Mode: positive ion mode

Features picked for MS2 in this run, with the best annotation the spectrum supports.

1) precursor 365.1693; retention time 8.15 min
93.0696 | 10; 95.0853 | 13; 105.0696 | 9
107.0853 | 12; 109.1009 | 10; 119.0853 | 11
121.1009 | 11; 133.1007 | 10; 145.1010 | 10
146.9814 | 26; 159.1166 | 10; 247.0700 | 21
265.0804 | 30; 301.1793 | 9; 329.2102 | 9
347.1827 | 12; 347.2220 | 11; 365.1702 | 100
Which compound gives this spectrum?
Ion C14H31NaO7P+, likely [M+Na]+ of C14H31O7P; structure open.
Peak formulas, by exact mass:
- 365.1702 C14H31NaO7P+ precursor
- 265.0804 C8H19NaO6P+
- 247.0700 C8H17NaO5P+
- 146.9814 C2H5NaO4P+
- 119.0853 C9H11+
- 109.1009 C8H13+
- 107.0853 C8H11+
- 105.0696 C8H9+
- 95.0853 C7H11+
- 93.0696 C7H9+
Possible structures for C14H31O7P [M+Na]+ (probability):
- bis(2-butoxyethyl) 2-hydroxyethyl phosphate, CCCCOCCOP(=O)(OCCO)OCCOCCCC: 0.47
- other: 0.53

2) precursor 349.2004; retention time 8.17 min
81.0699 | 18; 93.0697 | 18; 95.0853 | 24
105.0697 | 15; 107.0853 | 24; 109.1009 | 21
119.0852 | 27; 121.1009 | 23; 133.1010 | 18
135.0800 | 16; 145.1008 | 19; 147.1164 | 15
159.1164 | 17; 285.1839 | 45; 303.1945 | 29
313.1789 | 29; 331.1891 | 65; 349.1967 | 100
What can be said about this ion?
Unknown.

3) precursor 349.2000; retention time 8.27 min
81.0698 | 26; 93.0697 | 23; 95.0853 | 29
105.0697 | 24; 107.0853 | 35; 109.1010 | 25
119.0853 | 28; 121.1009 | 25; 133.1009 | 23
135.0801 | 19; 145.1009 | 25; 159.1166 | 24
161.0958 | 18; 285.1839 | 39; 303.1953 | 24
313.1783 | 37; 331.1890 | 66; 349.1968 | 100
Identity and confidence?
Not annotated.

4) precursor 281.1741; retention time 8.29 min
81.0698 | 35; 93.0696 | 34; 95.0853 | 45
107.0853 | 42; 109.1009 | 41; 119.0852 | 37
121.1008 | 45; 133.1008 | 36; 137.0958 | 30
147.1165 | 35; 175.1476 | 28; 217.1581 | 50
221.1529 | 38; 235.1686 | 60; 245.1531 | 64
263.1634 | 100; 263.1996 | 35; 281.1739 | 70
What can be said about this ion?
Composition C16H25O4+; not identified further.
Peak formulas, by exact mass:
- 281.1739 C16H25O4+ precursor
- 263.1634 C16H23O3+
- 245.1531 C16H21O2+
- 235.1686 C15H23O2+
- 221.1529 C14H21O2+
- 217.1581 C15H21O+
- 175.1476 C13H19+
- 147.1165 C11H15+
- 137.0958 C9H13O+
- 119.0852 C9H11+
- 109.1009 C8H13+
- 107.0853 C8H11+
- 95.0853 C7H11+
- 93.0696 C7H9+
- 81.0698 C6H9+
Possible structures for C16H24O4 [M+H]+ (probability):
- CC1CCCC=CC2CC(O)CC2C(O)C=CC(=O)O1: 0.14
- CC1CCC2C(C)(C)C(=O)OC3OC4(C)CCC1C32O4: 0.05
- CCC1C(=O)OC2OC3(C)CCC4C(C)CCC1C24O3: 0.04
- CC1CCC2(C=O)C(CO)=CCCC2C1(C)CC(=O)O: 0.03
- other: 0.74

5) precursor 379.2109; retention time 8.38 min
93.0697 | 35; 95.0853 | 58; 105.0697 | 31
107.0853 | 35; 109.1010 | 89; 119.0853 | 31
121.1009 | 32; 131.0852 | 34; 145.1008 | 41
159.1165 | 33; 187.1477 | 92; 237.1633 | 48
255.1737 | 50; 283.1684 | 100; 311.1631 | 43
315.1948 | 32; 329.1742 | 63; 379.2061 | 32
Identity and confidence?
Composition C21H31O6+; not identified further.
Peak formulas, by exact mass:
- 329.1742 C20H25O4+
- 315.1948 C20H27O3+
- 311.1631 C20H23O3+
- 283.1684 C19H23O2+
- 255.1737 C18H23O+
- 237.1633 C18H21+
- 187.1477 C14H19+
- 131.0852 C10H11+
- 119.0853 C9H11+
- 109.1010 C8H13+
- 107.0853 C8H11+
- 105.0697 C8H9+
- 95.0853 C7H11+
- 93.0697 C7H9+

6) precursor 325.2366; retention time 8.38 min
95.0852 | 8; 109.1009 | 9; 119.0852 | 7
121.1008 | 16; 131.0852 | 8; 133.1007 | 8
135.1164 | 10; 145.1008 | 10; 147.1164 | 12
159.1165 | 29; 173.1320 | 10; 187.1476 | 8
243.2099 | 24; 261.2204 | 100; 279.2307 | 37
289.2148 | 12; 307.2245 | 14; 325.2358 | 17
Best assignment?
Ion C19H33O4+, likely [M+H]+ of C19H32O4; structure open.
Peak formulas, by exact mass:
- 325.2358 C19H33O4+ precursor
- 289.2148 C19H29O2+
- 279.2307 C18H31O2+
- 261.2204 C18H29O+
- 243.2099 C18H27+
- 173.1320 C13H17+
- 147.1164 C11H15+
- 135.1164 C10H15+
- 131.0852 C10H11+
- 119.0852 C9H11+
- 109.1009 C8H13+
- 95.0852 C7H11+

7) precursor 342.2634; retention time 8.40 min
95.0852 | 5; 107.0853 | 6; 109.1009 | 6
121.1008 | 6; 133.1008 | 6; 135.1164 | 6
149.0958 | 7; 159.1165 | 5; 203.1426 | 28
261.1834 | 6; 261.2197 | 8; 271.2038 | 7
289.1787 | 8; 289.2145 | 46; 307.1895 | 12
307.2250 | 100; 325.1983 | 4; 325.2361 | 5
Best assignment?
Ion C19H36NO4+, likely [M+NH4]+ of C19H32O4; structure open.
Peak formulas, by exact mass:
- 325.2361 C19H33O4+
- 307.2250 C19H31O3+
- 289.2145 C19H29O2+
- 261.1834 C17H25O2+
- 149.0958 C10H13O+
- 135.1164 C10H15+
- 109.1009 C8H13+
- 107.0853 C8H11+
- 95.0852 C7H11+

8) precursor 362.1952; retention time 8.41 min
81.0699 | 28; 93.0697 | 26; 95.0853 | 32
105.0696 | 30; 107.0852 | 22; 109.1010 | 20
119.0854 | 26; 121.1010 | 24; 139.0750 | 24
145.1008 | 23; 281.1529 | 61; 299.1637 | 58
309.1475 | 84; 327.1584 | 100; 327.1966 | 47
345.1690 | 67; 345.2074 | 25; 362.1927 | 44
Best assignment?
Ion C20H28NO5+, likely [M+NH4]+ of C20H24O5; structure open.
Peak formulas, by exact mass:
- 362.1927 C20H28NO5+ precursor
- 345.1690 C20H25O5+
- 327.1584 C20H23O4+
- 309.1475 C20H21O3+
- 299.1637 C19H23O3+
- 281.1529 C19H21O2+
- 139.0750 C8H11O2+
- 119.0854 C9H11+
- 109.1010 C8H13+
- 107.0852 C8H11+
- 105.0696 C8H9+
- 95.0853 C7H11+
- 93.0697 C7H9+
- 81.0699 C6H9+

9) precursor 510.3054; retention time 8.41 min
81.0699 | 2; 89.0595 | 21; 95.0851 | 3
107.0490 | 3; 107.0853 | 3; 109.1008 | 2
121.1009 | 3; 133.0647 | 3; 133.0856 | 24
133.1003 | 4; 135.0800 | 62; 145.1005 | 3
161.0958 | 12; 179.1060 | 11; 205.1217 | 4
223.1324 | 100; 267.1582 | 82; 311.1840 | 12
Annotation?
Ion C27H44NO8+, likely [M+NH4]+ of C27H40O8; structure open. Likely class: Benzene and substituted derivatives.
Peak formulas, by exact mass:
- 311.1840 C17H27O5+
- 267.1582 C15H23O4+
- 223.1324 C13H19O3+
- 179.1060 C11H15O2+
- 161.0958 C11H13O+
- 135.0800 C9H11O+
Possible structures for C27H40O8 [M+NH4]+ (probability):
- CC(C)(c1ccc(OCCOCCOCCO)cc1)c1ccc(OCCOCCOCCO)cc1: 0.25
- CC(C)(c1ccc(OCCOCCO)cc1)c1ccc(OCCOCCOCCOCCO)cc1 (in silico): 0.08
- CCC(c1ccc(OCCOCCOCCO)cc1)c1ccc(OCCOCCOCCO)cc1: 0.04
- other: 0.63

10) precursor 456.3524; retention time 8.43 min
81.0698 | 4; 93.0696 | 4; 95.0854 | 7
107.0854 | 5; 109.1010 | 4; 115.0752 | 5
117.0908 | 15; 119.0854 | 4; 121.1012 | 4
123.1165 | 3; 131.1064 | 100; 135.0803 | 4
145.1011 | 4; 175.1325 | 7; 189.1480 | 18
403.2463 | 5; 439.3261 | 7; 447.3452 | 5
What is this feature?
Ion C22H50NO8+, likely [M+NH4]+ of C22H46O8; structure open. Likely class: Organooxygen compounds.
Peak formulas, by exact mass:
- 439.3261 C22H47O8+
- 189.1480 C10H21O3+
- 175.1325 C9H19O3+
- 131.1064 C7H15O2+
- 119.0854 C9H11+
- 117.0908 C6H13O2+
- 115.0752 C6H11O2+
- 109.1010 C8H13+
- 107.0854 C8H11+
- 95.0854 C7H11+
- 93.0696 C7H9+
- 81.0698 C6H9+
Possible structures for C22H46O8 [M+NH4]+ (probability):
- COCC(C)OCC(C)OCC(C)OCC(C)OCC(C)OCC(C)OCC(C)O: 0.13
- COC(C)COC(C)COC(C)COC(C)COC(C)COC(C)COC(C)CO: 0.07
- other: 0.80

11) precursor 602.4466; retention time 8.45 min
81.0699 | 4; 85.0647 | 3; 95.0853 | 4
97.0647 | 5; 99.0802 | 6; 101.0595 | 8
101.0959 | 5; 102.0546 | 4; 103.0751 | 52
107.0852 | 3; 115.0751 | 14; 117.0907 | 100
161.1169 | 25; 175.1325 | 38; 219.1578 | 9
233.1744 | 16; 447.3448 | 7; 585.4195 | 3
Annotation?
Ion C29H64NO11+, likely [M+NH4]+ of C29H60O11; structure open.
Peak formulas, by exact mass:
- 233.1744 C12H25O4+
- 219.1578 C11H23O4+
- 175.1325 C9H19O3+
- 161.1169 C8H17O3+
- 117.0907 C6H13O2+
- 115.0751 C6H11O2+
- 103.0751 C5H11O2+
- 101.0959 C6H13O+
- 101.0595 C5H9O2+
- 99.0802 C6H11O+
- 97.0647 C6H9O+
- 95.0853 C7H11+

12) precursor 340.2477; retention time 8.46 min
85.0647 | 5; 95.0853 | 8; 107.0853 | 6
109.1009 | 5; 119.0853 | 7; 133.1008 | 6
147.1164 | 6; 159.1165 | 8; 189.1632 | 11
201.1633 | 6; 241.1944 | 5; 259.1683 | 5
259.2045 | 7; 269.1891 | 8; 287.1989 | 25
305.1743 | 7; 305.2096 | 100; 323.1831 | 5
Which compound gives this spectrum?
Ion C19H34NO4+, likely [M+NH4]+ of C19H30O4; structure open.
Peak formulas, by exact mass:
- 305.2096 C19H29O3+
- 287.1989 C19H27O2+
- 269.1891 C19H25O+
- 259.2045 C18H27O+
- 259.1683 C17H23O2+
- 241.1944 C18H25+
- 189.1632 C14H21+
- 147.1164 C11H15+
- 119.0853 C9H11+
- 109.1009 C8H13+
- 107.0853 C8H11+
- 95.0853 C7H11+
- 85.0647 C5H9O+
Possible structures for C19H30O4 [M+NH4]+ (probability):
- CC1(CCC(=O)O)C(=O)CCC2C1CCC1(C)C2CCC1(C)O: 0.18
- CC12COC(=O)CC1CCC1C2CCC2(C)C1CC(O)C2(C)O: 0.04
- other: 0.78

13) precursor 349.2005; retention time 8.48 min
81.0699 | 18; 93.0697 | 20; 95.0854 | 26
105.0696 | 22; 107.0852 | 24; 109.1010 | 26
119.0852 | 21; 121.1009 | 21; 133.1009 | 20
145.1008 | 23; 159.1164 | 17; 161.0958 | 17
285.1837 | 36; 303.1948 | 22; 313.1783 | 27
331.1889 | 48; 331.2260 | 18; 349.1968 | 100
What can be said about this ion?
Not annotated.

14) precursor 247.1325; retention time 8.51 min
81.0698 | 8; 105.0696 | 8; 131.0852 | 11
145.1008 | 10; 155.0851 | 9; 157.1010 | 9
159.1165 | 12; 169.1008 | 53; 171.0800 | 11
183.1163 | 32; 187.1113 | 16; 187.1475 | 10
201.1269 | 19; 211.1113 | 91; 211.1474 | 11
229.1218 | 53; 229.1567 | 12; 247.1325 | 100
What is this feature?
Composition C15H19O3+; not identified further.
Peak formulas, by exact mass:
- 247.1325 C15H19O3+ precursor
- 229.1218 C15H17O2+
- 211.1113 C15H15O+
- 201.1269 C14H17O+
- 187.1113 C13H15O+
- 183.1163 C14H15+
- 171.0800 C12H11O+
- 169.1008 C13H13+
- 157.1010 C12H13+
- 155.0851 C12H11+
- 131.0852 C10H11+
- 105.0696 C8H9+
- 81.0698 C6H9+

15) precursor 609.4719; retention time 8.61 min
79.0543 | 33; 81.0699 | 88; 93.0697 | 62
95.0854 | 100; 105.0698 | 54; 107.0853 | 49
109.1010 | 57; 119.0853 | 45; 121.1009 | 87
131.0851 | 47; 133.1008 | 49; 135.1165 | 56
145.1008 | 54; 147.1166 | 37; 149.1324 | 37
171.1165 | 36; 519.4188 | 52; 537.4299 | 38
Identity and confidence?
Ion formula probably C36H65O7+.
Peak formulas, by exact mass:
- 537.4299 C36H57O3+
- 519.4188 C36H55O2+
- 171.1165 C13H15+
- 149.1324 C11H17+
- 147.1166 C11H15+
- 135.1165 C10H15+
- 131.0851 C10H11+
- 119.0853 C9H11+
- 109.1010 C8H13+
- 107.0853 C8H11+
- 105.0698 C8H9+
- 95.0854 C7H11+
- 93.0697 C7H9+
- 81.0699 C6H9+
- 79.0543 C6H7+

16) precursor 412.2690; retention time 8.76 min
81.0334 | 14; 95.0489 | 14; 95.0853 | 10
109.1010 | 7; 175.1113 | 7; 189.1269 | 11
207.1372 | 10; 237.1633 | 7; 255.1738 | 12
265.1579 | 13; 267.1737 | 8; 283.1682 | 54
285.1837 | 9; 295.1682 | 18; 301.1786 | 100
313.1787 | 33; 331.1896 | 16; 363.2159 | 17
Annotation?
Ion C22H38NO6+, likely [M+NH4]+ of C22H34O6; structure open.
Peak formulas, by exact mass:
- 363.2159 C21H31O5+
- 331.1896 C20H27O4+
- 313.1787 C20H25O3+
- 301.1786 C19H25O3+
- 295.1682 C20H23O2+
- 285.1837 C19H25O2+
- 283.1682 C19H23O2+
- 267.1737 C19H23O+
- 265.1579 C19H21O+
- 207.1372 C13H19O2+
- 189.1269 C13H17O+
- 175.1113 C12H15O+
- 109.1010 C8H13+
- 95.0853 C7H11+
- 95.0489 C6H7O+
- 81.0334 C5H5O+

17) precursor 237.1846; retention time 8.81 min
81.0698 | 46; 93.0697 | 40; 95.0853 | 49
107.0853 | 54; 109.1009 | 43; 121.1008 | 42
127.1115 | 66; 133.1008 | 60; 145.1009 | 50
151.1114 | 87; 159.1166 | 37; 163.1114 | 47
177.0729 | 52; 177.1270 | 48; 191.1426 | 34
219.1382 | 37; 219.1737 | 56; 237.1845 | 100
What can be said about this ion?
Composition C15H25O2+; not identified further.
Peak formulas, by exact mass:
- 237.1845 C15H25O2+ precursor
- 219.1737 C15H23O+
- 191.1426 C13H19O+
- 177.1270 C12H17O+
- 163.1114 C11H15O+
- 151.1114 C10H15O+
- 127.1115 C8H15O+
- 109.1009 C8H13+
- 107.0853 C8H11+
- 95.0853 C7H11+
- 93.0697 C7H9+
- 81.0698 C6H9+

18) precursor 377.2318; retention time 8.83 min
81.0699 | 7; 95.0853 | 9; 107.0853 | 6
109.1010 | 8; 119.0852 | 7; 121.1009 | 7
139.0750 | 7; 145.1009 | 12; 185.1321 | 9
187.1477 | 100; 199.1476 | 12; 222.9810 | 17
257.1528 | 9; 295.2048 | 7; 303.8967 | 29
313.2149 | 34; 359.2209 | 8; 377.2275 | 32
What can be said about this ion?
Composition C22H33O5+; not identified further.
Peak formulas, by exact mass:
- 377.2275 C22H33O5+ precursor
- 359.2209 C22H31O4+
- 313.2149 C21H29O2+
- 295.2048 C21H27O+
- 257.1528 C17H21O2+
- 199.1476 C15H19+
- 187.1477 C14H19+
- 185.1321 C14H17+
- 139.0750 C8H11O2+
- 119.0852 C9H11+
- 109.1010 C8H13+
- 107.0853 C8H11+
- 95.0853 C7H11+
- 81.0699 C6H9+

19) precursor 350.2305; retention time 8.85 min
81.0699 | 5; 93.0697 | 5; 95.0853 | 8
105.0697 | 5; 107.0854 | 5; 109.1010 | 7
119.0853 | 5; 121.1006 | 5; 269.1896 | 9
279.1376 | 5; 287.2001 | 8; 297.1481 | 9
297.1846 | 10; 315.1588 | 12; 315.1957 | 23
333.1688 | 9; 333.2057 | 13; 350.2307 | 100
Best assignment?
Ion C20H32NO4+, likely [M+NH4]+ of C20H28O4; structure open.
Peak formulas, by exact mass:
- 350.2307 C20H32NO4+ precursor
- 333.2057 C20H29O4+
- 315.1957 C20H27O3+
- 297.1846 C20H25O2+
- 287.2001 C19H27O2+
- 269.1896 C19H25O+
- 119.0853 C9H11+
- 109.1010 C8H13+
- 107.0854 C8H11+
- 105.0697 C8H9+
- 95.0853 C7H11+
- 93.0697 C7H9+
- 81.0699 C6H9+

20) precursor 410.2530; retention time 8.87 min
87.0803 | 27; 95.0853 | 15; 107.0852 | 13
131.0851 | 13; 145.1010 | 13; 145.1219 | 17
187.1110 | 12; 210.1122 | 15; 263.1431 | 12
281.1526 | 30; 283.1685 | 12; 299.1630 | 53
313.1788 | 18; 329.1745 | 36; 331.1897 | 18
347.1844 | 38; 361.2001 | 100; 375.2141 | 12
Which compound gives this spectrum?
Ion C22H36NO6+, likely [M+NH4]+ of C22H32O6; structure open.
Peak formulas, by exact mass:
- 361.2001 C21H29O5+
- 347.1844 C20H27O5+
- 331.1897 C20H27O4+
- 329.1745 C20H25O4+
- 313.1788 C20H25O3+
- 299.1630 C19H23O3+
- 283.1685 C19H23O2+
- 281.1526 C19H21O2+
- 263.1431 C19H19O+
- 210.1122 C11H16NO3+
- 187.1110 C13H15O+
- 145.1219 C8H17O2+
- 131.0851 C10H11+
- 107.0852 C8H11+
- 95.0853 C7H11+
- 87.0803 C5H11O+
